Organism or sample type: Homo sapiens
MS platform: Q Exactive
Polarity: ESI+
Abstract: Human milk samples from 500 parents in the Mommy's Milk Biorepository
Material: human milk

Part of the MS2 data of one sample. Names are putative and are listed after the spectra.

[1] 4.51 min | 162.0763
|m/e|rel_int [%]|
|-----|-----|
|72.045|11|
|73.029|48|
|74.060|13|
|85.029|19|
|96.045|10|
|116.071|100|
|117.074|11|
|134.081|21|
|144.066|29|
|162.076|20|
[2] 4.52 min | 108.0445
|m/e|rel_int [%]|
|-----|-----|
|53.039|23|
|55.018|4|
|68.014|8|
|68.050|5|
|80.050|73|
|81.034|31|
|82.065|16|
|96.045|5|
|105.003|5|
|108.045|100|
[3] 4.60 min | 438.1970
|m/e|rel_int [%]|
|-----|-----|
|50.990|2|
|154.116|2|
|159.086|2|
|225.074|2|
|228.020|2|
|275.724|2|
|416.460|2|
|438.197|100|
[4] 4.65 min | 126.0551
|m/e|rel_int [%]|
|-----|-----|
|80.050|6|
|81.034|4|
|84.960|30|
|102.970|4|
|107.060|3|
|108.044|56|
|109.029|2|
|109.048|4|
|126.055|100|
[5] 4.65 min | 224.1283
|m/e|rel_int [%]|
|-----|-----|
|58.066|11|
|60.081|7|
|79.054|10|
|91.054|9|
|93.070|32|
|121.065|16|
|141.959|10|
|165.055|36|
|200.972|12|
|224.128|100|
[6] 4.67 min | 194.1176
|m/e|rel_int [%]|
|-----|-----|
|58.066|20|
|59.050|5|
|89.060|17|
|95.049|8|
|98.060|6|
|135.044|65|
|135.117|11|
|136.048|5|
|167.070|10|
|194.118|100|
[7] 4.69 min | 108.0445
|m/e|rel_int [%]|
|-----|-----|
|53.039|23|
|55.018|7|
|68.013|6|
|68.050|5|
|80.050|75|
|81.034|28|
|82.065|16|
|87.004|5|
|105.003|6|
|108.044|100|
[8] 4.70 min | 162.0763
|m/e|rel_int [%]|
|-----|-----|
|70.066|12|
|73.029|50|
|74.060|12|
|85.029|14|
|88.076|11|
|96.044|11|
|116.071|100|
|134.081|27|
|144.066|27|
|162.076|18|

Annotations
1 (162.0763): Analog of 5-aminolevulinic acid (NCC(=O)CCC(=O)O); mass difference +30.0106, +CH2O. That gives C6H11NO4 ([M+H]+). The scaffold is a hypothesis.
2 (108.0445): Ion formula C6H6NO+; adduct and structure open. Confidence 0.99.
Structure candidates, most likely first: 3-amino-4-hydroxycyclohexa-2,5-dien-1-one, NC1=CC(=O)C=CC1O as [M+H-H2O]+, p=0.18; Pyridine-3-carbaldehyde, O=Cc1cccnc1 as [M+H]+, p=0.05; none of these, p=0.77
3 (438.1970): Unknown.
4 (126.0551): Assigned ions: 108.044 C6H6NO+, 81.034 C5H5O+, 80.050 C5H6N+. C6H8NO2+; most likely C6H7NO2 as [M+H]+. No structure assigned. Likely class: Phenols. Confidence 0.96.
Structure candidates for C6H7NO2 [M+H]+, most likely first: 4-aminobenzene-1,3-diol, Nc1ccc(O)cc1O, p=0.11; 4-Aminocatechol, Nc1ccc(O)c(O)c1, p=0.11; 3-aminobenzene-1,2-diol, Nc1cccc(O)c1O, p=0.07; 2-aminobenzene-1,3-diol, Nc1c(O)cccc1O, p=0.05; aminohydroquinone, Nc1cc(O)ccc1O, p=0.04; none of these, p=0.62
5 (224.1283): Ion formula C12H18NO3+; adduct and structure open. Confidence 1.00.
6 (194.1176): Ion formula C11H16NO2+; adduct and structure open.
Structure candidates, most likely first: (3-carboxyphenyl)methyl-trimethylazanium, C[N+](C)(C)Cc1cccc(C(=O)O)c1 as [M]+, p=0.22; (4-carboxyphenyl)methyl-trimethylazanium, C[N+](C)(C)Cc1ccc(C(=O)O)cc1 as [M]+, p=0.17; 1,3-Benzodioxolylbutanamine, CCC(N)Cc1ccc2c(c1)OCO2 as [M+H]+, p=0.11; C[N+](C)(C)CC(=O)c1ccc(O)cc1 as [M]+ (in silico), p=0.03; none of these, p=0.47
7 (108.0445): Ion formula C6H6NO+; adduct and structure open.
Structure candidates, most likely first: 3-amino-4-hydroxycyclohexa-2,5-dien-1-one, NC1=CC(=O)C=CC1O as [M+H-H2O]+, p=0.09; Pyridine-3-carbaldehyde, O=Cc1cccnc1 as [M+H]+, p=0.05; none of these, p=0.86
8 (162.0763): Ion formula C6H12NO4+; adduct and structure open.
